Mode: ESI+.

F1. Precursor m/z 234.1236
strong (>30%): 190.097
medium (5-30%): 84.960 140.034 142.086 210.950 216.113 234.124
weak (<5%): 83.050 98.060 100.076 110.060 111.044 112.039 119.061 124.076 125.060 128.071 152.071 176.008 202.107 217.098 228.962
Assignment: Best ion formula, uncertain: C12H16N3O2+. tR 117 s.
Peak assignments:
- 112.039 C5H6NO2+
- 142.086 C7H12NO2+
- 190.097 C10H12N3O+
- 216.113 C12H14N3O+
- 234.124 precursor

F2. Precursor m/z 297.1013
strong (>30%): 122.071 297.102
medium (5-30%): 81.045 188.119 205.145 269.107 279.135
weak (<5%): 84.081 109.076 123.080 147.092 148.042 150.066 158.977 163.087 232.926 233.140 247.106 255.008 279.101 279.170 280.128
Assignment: Ion formula C12H17N4O3S+; adduct and structure open. tR 76 s.
Peak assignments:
- 81.045 C4H5N2+
- 122.071 C6H8N3+
- 188.119 C11H14N3+
- 205.145 C11H17N4+
- 269.107 C11H17N4O2S+
- 297.102 precursor

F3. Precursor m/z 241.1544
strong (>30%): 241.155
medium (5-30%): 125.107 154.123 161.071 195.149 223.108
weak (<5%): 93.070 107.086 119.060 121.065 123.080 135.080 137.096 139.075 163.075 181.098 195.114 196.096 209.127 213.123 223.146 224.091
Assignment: Ion formula C12H21N2O3+; adduct and structure open. tR 169 s.
Peak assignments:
- 93.070 C7H9+
- 107.086 C8H11+
- 119.060 C7H7N2+
- 121.065 C8H9O+
- 125.107 C7H13N2+
- 137.096 C9H13O+
- 139.075 C8H11O2+
- 154.123 C9H16NO+
- 161.071 C9H9N2O+
- 181.098 C9H13N2O2+
- 195.114 C10H15N2O2+
- 195.149 C11H19N2O+
- 213.123 C10H17N2O3+
- 241.155 precursor

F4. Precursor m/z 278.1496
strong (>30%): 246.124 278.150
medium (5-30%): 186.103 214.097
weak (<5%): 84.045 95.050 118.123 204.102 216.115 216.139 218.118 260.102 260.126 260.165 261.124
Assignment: Best ion formula, uncertain: C14H20N3O3+. tR 180 s.
Peak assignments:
- 118.123 C6H16NO+
- 186.103 C11H12N3+
- 214.097 C12H12N3O+
- 246.124 C13H16N3O2+
- 278.150 precursor

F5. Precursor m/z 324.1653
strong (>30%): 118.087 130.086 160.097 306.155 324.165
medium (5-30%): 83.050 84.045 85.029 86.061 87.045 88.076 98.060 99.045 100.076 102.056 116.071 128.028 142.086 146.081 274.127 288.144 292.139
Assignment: Ion C13H26NO8+, likely [M+H]+ of C13H25NO8; structure open. tR 64 s.
Peak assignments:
- 83.050 C5H7O+
- 84.045 C4H6NO+
- 85.029 C4H5O2+
- 86.061 C4H8NO+
- 87.045 C4H7O2+
- 88.076 C4H10NO+
- 98.060 C5H8NO+
- 99.045 C5H7O2+
- 100.076 C5H10NO+
- 102.056 C4H8NO2+
- 116.071 C5H10NO2+
- 118.087 C5H12NO2+
- 130.086 C6H12NO2+
- 142.086 C7H12NO2+
- 146.081 C6H12NO3+
- 160.097 C7H14NO3+
- 288.144 C13H22NO6+
- 292.139 C12H22NO7+
- 306.155 C13H24NO7+
- 324.165 precursor

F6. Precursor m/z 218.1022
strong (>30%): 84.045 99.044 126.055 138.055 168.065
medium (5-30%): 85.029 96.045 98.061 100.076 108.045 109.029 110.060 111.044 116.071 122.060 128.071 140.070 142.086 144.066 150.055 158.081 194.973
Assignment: Ion formula C9H16NO5+; adduct and structure open. tR 83 s.
Peak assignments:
- 84.045 C4H6NO+
- 85.029 C4H5O2+
- 96.045 C5H6NO+
- 98.061 C5H8NO+
- 99.044 C5H7O2+
- 100.076 C5H10NO+
- 108.045 C6H6NO+
- 109.029 C6H5O2+
- 110.060 C6H8NO+
- 111.044 C6H7O2+
- 116.071 C5H10NO2+
- 122.060 C7H8NO+
- 126.055 C6H8NO2+
- 128.071 C6H10NO2+
- 138.055 C7H8NO2+
- 140.070 C7H10NO2+
- 142.086 C7H12NO2+
- 144.066 C6H10NO3+
- 150.055 C8H8NO2+
- 158.081 C7H12NO3+
- 168.065 C8H10NO3+

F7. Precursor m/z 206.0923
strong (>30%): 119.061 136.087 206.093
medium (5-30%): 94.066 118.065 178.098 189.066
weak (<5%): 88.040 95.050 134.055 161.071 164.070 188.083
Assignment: Ion formula C10H12N3O2+; adduct and structure open. tR 161 s.
Peak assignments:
- 94.066 C6H8N+
- 118.065 C8H8N+
- 119.061 C7H7N2+
- 136.087 C7H10N3+
- 178.098 C9H12N3O+
- 189.066 C10H9N2O2+
- 206.093 precursor

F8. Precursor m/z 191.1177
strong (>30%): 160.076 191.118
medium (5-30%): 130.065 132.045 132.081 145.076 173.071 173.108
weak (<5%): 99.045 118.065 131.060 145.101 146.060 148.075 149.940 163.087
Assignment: alline, C11H14N2O, [M+H]+, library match (level 2). SMILES CN1CCC2(O)c3ccccc3NC12. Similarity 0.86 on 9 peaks. tR 142 s.
Peak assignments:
- 118.065 C8H8N+
- 130.065 C9H8N+
- 132.045 C8H6NO+
- 132.081 C9H10N+
- 148.075 C9H10NO+
- 160.076 C10H10NO+
- 191.118 precursor

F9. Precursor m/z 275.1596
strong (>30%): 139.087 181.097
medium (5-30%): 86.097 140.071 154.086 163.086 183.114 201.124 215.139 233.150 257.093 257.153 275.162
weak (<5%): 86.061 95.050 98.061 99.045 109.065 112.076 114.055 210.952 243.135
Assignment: Ion formula C12H23N2O5+; adduct and structure open. tR 138 s.
Peak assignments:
- 86.097 C5H12N+
- 109.065 C7H9O+
- 112.076 C6H10NO+
- 139.087 C7H11N2O+
- 140.071 C7H10NO2+
- 154.086 C8H12NO2+
- 163.086 C9H11N2O+
- 181.097 C9H13N2O2+
- 183.114 C9H15N2O2+
- 201.124 C9H17N2O3+
- 215.139 C10H19N2O3+
- 233.150 C10H21N2O4+
- 243.135 C11H19N2O4+
- 275.162 precursor

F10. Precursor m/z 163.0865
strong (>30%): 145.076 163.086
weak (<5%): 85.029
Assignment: Ion formula C9H11N2O+; adduct and structure open. Possibly formed in the source. tR 137 s.
Peak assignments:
- 145.076 C9H9N2+
- 163.086 precursor

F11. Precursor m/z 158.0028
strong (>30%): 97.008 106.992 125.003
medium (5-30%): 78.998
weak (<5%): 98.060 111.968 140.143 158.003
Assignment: No annotation. tR 132 s.

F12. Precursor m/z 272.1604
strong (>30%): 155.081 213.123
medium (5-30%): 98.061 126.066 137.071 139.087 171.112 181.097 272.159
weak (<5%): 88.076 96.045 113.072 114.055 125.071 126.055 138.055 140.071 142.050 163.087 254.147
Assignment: Best ion formula, uncertain: C12H22N3O4+. tR 71 s.
Peak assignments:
- 98.061 C5H8NO+
- 113.072 C5H9N2O+
- 126.066 C5H8N3O+
- 137.071 C7H9N2O+
- 139.087 C7H11N2O+
- 155.081 C7H11N2O2+
- 171.112 C8H15N2O2+
- 181.097 C9H13N2O2+
- 213.123 C10H17N2O3+
- 272.159 precursor

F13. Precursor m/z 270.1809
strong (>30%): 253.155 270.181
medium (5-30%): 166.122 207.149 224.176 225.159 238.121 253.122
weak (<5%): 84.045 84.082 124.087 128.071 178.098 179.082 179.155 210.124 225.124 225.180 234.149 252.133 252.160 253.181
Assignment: Ion formula C13H24N3O3+; adduct and structure open. tR 138 s.
Peak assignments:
- 84.045 C4H6NO+
- 84.082 C5H10N+
- 124.087 C6H10N3+
- 128.071 C6H10NO2+
- 166.122 C10H16NO+
- 179.155 C11H19N2+
- 207.149 C12H19N2O+
- 210.124 C10H16N3O2+
- 224.176 C12H22N3O+
- 225.124 C11H17N2O3+
- 225.159 C12H21N2O2+
- 253.155 C13H21N2O3+
- 270.181 precursor

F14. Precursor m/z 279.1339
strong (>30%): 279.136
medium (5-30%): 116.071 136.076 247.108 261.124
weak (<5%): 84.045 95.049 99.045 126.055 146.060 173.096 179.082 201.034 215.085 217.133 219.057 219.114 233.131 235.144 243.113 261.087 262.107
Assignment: Unknown. tR 152 s.

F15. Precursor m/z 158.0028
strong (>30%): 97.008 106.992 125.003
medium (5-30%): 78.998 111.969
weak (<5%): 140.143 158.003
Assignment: Unassigned. tR 111 s.

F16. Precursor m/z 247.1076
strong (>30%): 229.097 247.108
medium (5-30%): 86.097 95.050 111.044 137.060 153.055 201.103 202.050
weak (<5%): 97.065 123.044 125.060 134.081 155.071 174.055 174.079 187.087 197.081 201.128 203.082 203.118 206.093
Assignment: Ion formula C13H15N2O3+; adduct and structure open. tR 168 s.
Peak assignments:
- 95.050 C6H7O+
- 97.065 C6H9O+
- 111.044 C6H7O2+
- 123.044 C7H7O2+
- 125.060 C7H9O2+
- 137.060 C8H9O2+
- 153.055 C8H9O3+
- 155.071 C8H11O3+
- 174.055 C10H8NO2+
- 187.087 C11H11N2O+
- 202.050 C11H8NO3+
- 203.082 C11H11N2O2+
- 203.118 C12H15N2O+
- 229.097 C13H13N2O2+
- 247.108 precursor

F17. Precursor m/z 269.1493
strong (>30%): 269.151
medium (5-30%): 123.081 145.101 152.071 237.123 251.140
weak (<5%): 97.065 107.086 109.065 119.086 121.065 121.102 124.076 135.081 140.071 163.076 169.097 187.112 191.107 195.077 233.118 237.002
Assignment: Ion formula C13H21N2O4+; adduct and structure open. tR 173 s.
Peak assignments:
- 97.065 C6H9O+
- 107.086 C8H11+
- 109.065 C7H9O+
- 119.086 C9H11+
- 121.065 C8H9O+
- 124.076 C7H10NO+
- 140.071 C7H10NO2+
- 152.071 C8H10NO2+
- 163.076 C10H11O2+
- 169.097 C8H13N2O2+
- 191.107 C12H15O2+
- 195.077 C9H11N2O3+
- 237.123 C12H17N2O3+
- 251.140 C13H19N2O3+
- 269.151 precursor
Chance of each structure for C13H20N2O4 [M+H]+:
- Cc1ncc(CO)c(CNC(C(=O)O)C(C)C)c1O 0.15
- Cc1cc(=O)c(O)c(CNC(C(=O)O)C(C)C)n1C (in silico) 0.03
- none of these 0.82

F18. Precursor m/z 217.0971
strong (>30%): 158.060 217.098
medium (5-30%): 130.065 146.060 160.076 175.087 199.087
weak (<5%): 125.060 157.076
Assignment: Ion formula C12H13N2O2+; adduct and structure open. tR 171 s.
Peak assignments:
- 130.065 C9H8N+
- 146.060 C9H8NO+
- 157.076 C10H9N2+
- 158.060 C10H8NO+
- 160.076 C10H10NO+
- 175.087 C10H11N2O+
- 199.087 C12H11N2O+
- 217.098 precursor

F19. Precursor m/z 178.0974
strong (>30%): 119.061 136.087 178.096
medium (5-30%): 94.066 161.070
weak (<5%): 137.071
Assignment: Ion C9H12N3O+, likely [M+H]+ of C9H11N3O; structure open. tR 141 s.
Peak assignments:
- 94.066 C6H8N+
- 119.061 C7H7N2+
- 136.087 C7H10N3+
- 178.096 precursor

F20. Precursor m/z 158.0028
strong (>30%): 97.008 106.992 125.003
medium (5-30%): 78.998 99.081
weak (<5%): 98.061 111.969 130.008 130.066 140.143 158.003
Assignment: Not annotated. tR 143 s.

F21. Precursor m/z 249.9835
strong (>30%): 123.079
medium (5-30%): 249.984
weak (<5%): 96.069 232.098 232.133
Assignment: No annotation. tR 186 s.

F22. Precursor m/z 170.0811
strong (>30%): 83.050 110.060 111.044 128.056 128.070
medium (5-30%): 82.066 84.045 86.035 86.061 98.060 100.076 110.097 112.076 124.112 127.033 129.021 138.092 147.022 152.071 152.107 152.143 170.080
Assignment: Ion formula C8H12NO3+; adduct and structure open. Possibly formed in the source. tR 74 s.
Peak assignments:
- 82.066 C5H8N+
- 83.050 C5H7O+
- 84.045 C4H6NO+
- 86.061 C4H8NO+
- 98.060 C5H8NO+
- 100.076 C5H10NO+
- 110.060 C6H8NO+
- 111.044 C6H7O2+
- 112.076 C6H10NO+
- 128.070 C6H10NO2+
- 152.071 C8H10NO2+
- 170.080 precursor

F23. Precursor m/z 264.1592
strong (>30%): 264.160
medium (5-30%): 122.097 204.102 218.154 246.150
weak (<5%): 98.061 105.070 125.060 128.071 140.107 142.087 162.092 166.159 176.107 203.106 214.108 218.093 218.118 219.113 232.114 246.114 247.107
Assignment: Ion formula C15H22NO3+; adduct and structure open. tR 146 s.
Peak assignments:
- 98.061 C5H8NO+
- 105.070 C8H9+
- 122.097 C8H12N+
- 125.060 C7H9O2+
- 128.071 C6H10NO2+
- 140.107 C8H14NO+
- 142.087 C7H12NO2+
- 162.092 C10H12NO+
- 166.159 C11H20N+
- 176.107 C11H14NO+
- 203.106 C13H15O2+
- 204.102 C12H14NO2+
- 218.118 C13H16NO2+
- 218.154 C14H20NO+
- 246.150 C15H20NO2+
- 264.160 precursor

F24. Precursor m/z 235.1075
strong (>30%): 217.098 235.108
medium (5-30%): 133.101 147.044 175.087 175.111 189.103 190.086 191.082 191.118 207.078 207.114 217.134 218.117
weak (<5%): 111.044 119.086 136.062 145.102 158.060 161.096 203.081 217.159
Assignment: Ion formula C12H15N2O3+; adduct and structure open. tR 181 s.
Peak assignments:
- 111.044 C6H7O2+
- 119.086 C9H11+
- 147.044 C9H7O2+
- 158.060 C10H8NO+
- 175.087 C10H11N2O+
- 190.086 C11H12NO2+
- 191.082 C10H11N2O2+
- 191.118 C11H15N2O+
- 203.081 C11H11N2O2+
- 217.098 C12H13N2O2+
- 235.108 precursor

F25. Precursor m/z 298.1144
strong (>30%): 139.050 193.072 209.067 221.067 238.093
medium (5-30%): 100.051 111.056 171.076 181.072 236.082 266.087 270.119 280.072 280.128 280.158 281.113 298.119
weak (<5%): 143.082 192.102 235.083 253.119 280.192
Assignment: Ion formula C11H16N5O5+; adduct and structure open. tR 156 s.
Peak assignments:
- 100.051 C3H6N3O+
- 111.056 C5H7N2O+
- 139.050 C6H7N2O2+
- 143.082 C6H11N2O2+
- 171.076 C7H11N2O3+
- 181.072 C7H9N4O2+
- 193.072 C8H9N4O2+
- 209.067 C8H9N4O3+
- 221.067 C9H9N4O3+
- 238.093 C9H12N5O3+
- 270.119 C10H16N5O4+

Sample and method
Source given for the study: environmental samples
Mass spectrometer: Q Exactive
Preparation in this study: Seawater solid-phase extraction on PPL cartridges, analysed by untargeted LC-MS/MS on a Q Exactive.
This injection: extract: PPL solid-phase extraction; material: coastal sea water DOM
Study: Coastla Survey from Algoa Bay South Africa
